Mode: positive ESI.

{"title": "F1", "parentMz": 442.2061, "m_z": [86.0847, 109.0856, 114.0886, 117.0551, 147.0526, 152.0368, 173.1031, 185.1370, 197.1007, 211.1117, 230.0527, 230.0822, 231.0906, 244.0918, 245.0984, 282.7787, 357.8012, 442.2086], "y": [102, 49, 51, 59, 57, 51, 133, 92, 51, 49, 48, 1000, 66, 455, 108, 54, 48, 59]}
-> No confident match or formula. It comes off at 8.3 min.

{"title": "F2", "parentMz": 135.0909, "charge": "1+", "m_z": [107.0597, 118.0632, 118.9395, 133.0793, 135.0926], "y": [81, 133, 59, 55, 1000], "label": ["C6H7N2+ loss of C2H4", "C8H8N+ loss of NH3", "", "", "precursor"]}
-> Likely formula C8H10N2 ([M+H]+, ion C8H11N2+). Estimated probability 0.91. It comes off at 10.9 min.
Structure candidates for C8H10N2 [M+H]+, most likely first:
- 2-prop-2-enyl-1H-1,3-diazepine, C=CCC1=NC=CC=CN1 (0.09)
- 3-ethenylbenzene-1,2-diamine, C=Cc1cccc(N)c1N (0.07)
- 1,2,5,8-tetrahydro-1,6-naphthyridine, C1=CC2=C(CC=NC2)NC1 (0.07)
- other (0.77)

{"title": "F3", "parentMz": 139.0866, "charge": "1+", "m_z": [94.0662, 96.0705, 108.0679, 109.0754, 110.0820, 111.0560, 121.0758, 122.0770, 139.0864], "y": [5, 10, 10, 124, 10, 6, 265, 11, 1000], "label": ["", "", "", "C6H9N2+ loss of CH2O", "", "", "C7H9N2+ loss of H2O", "", "precursor"]}
-> Likely formula C7H10N2O ([M+H]+, ion C7H11N2O+). Estimated probability 0.93. It comes off at 11.0 min.
Structure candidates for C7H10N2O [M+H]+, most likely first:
- 2-(3-methylpyrazin-2-yl)ethanol, Cc1nccnc1CCO (0.16)
- 2-(6-methylpyrazin-2-yl)ethanol, Cc1cncc(CCO)n1 (0.16)
- 2-(5-methylpyrazin-2-yl)ethanol, Cc1cnc(CCO)cn1 (0.05)
- 3-(2-methyl-1H-imidazol-5-yl)prop-2-en-1-ol, Cc1ncc(C=CCO)[nH]1 (0.03)
- other (0.60)

{"title": "F4", "parentMz": 165.1023, "charge": "1+", "m_z": [91.0566, 102.9711, 109.0387, 121.0806, 122.0832, 123.0906, 125.0738, 132.0710, 134.0832, 135.0932, 136.0758, 137.1043, 139.1244, 143.9972, 147.0891, 149.1068, 162.0014, 165.1016], "y": [20, 22, 22, 40, 229, 162, 20, 24, 25, 54, 40, 30, 32, 20, 29, 115, 17, 1000], "label": ["", "", "C5H5N2O+ loss of C4H8", "", "", "C7H11N2+ loss of C2H2O", "", "", "", "", "C8H10NO+ loss of CH3N", "", "", "", "", "", "", "precursor"]}
-> Likely formula C9H12N2O ([M+H]+, ion C9H13N2O+). Estimated probability 0.92. It comes off at 10.8 min.
Structure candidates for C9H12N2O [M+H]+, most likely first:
- Cc1cnc(CC2CO2)c(C)n1 (in silico) (0.08)
- Cc1ncc(CC2CO2)nc1C (in silico) (0.06)
- other (0.86)

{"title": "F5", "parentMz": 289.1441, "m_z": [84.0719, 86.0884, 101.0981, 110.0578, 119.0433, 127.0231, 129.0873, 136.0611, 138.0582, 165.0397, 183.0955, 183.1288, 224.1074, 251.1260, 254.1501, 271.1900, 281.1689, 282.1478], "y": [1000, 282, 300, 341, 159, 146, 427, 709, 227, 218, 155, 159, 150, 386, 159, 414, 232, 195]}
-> Not annotated. It comes off at 8.9 min.

{"title": "F6", "parentMz": 153.1021, "charge": "1+", "m_z": [82.0647, 90.9470, 107.0600, 109.0785, 110.0579, 110.0812, 119.0618, 120.9904, 121.0732, 122.0831, 123.0909, 124.0955, 125.1064, 135.0908, 136.0927, 151.1110, 153.1020], "y": [8, 7, 16, 16, 8, 14, 7, 6, 14, 21, 147, 17, 6, 222, 15, 7, 1000], "label": ["", "", "C6H7N2+ loss of C2H6O", "", "", "", "", "", "", "", "C7H11N2+ loss of CH2O", "", "", "C8H11N2+ loss of H2O", "", "", "precursor"]}
-> Likely formula C8H12N2O ([M+H]+, ion C8H13N2O+). Estimated probability 0.96. It comes off at 10.8 min.
Structure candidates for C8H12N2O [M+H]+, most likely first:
- 2-(3,6-dimethylpyrazin-2-yl)ethanol, Cc1cnc(C)c(CCO)n1 (0.30)
- 2-(5,6-dimethylpyrazin-2-yl)ethanol, Cc1ncc(CCO)nc1C (0.07)
- Cc1cnc(CCO)c(C)n1 (in silico) (0.06)
- other (0.57)

{"title": "F7", "parentMz": 153.1027, "charge": "1+", "m_z": [81.0530, 83.0623, 95.0595, 96.0809, 107.0614, 108.0802, 110.0806, 112.0761, 112.9664, 122.0825, 123.0912, 124.0959, 131.0038, 135.0916, 136.0937, 137.1005, 142.0662, 153.1027], "y": [5, 5, 8, 6, 20, 15, 18, 12, 7, 20, 181, 8, 14, 219, 21, 7, 7, 1000], "label": ["", "", "", "", "C6H7N2+ loss of C2H6O", "C7H10N+ loss of CH3NO", "", "C6H10NO+ loss of C2H3N", "", "", "C7H11N2+ loss of CH2O", "", "", "C8H11N2+ loss of H2O", "", "", "", "precursor"]}
-> Likely formula C8H12N2O ([M+H]+, ion C8H13N2O+). Estimated probability 0.96. It comes off at 10.9 min.
Structure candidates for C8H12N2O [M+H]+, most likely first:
- 2-(3,6-dimethylpyrazin-2-yl)ethanol, Cc1cnc(C)c(CCO)n1 (0.30)
- 2-(5,6-dimethylpyrazin-2-yl)ethanol, Cc1ncc(CCO)nc1C (0.07)
- Cc1cnc(CCO)c(C)n1 (in silico) (0.06)
- other (0.57)

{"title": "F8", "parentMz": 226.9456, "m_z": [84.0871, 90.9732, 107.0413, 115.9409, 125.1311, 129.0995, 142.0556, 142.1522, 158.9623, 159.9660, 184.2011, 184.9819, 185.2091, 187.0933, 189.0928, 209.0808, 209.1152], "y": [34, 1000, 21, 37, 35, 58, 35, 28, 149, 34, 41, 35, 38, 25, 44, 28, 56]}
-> No annotation. It comes off at 10.0 min.

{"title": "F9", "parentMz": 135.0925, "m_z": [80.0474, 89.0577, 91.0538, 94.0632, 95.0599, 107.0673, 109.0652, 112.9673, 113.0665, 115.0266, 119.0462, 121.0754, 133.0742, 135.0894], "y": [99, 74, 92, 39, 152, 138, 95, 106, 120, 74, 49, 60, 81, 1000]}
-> Unassigned. It comes off at 10.9 min.

{"title": "F10", "parentMz": 135.0917, "charge": "1+", "m_z": [91.0535, 107.0580, 111.0414, 118.0641, 125.0734, 135.0922], "y": [215, 83, 107, 39, 55, 1000], "label": ["C7H7+ loss of CH4N2", "", "", "C8H8N+ loss of NH3", "", "precursor"]}
-> Likely formula C8H10N2 ([M+H]+, ion C8H11N2+). Estimated probability 0.91. It comes off at 11.0 min.

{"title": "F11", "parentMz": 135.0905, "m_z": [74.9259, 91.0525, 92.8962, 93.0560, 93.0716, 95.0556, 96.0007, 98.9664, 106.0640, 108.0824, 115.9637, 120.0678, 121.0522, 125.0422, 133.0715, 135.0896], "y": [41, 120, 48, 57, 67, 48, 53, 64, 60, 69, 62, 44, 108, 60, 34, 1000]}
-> No annotation. It comes off at 10.6 min.

{"title": "F12", "parentMz": 165.1026, "charge": "1+", "m_z": [84.9579, 90.9466, 102.9723, 107.0488, 118.9614, 119.0221, 121.0769, 122.0847, 123.0906, 125.9899, 134.0864, 135.0933, 137.1069, 139.1229, 147.0930, 149.1088, 154.0574, 165.1034], "y": [50, 20, 36, 21, 21, 20, 50, 247, 88, 23, 28, 50, 83, 70, 73, 49, 21, 1000], "label": ["", "", "", "C7H7O+ loss of C2H6N2", "", "", "C7H9N2+ loss of C2H4O", "", "", "", "", "", "C8H13N2+ loss of CO", "", "C9H11N2+ loss of H2O", "", "", "precursor"]}
-> Likely formula C9H12N2O ([M+H]+, ion C9H13N2O+). Estimated probability 0.91. It comes off at 10.8 min.
Structure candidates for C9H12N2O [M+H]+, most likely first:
- Cc1cnc(CC2CO2)c(C)n1 (in silico) (0.05)
- Cc1ncc(CC2CO2)nc1C (in silico) (0.05)
- other (0.90)

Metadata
Organism listed for the study: Escherichia coli
Instrument: maXis 4G
Preparation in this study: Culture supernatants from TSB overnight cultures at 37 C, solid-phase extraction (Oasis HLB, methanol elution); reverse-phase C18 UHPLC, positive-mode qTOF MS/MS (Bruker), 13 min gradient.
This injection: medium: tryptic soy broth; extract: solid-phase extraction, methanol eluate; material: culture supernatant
Study: AMG Bloom Attack
Keywords: bacteria, cultures, bloom
Accession: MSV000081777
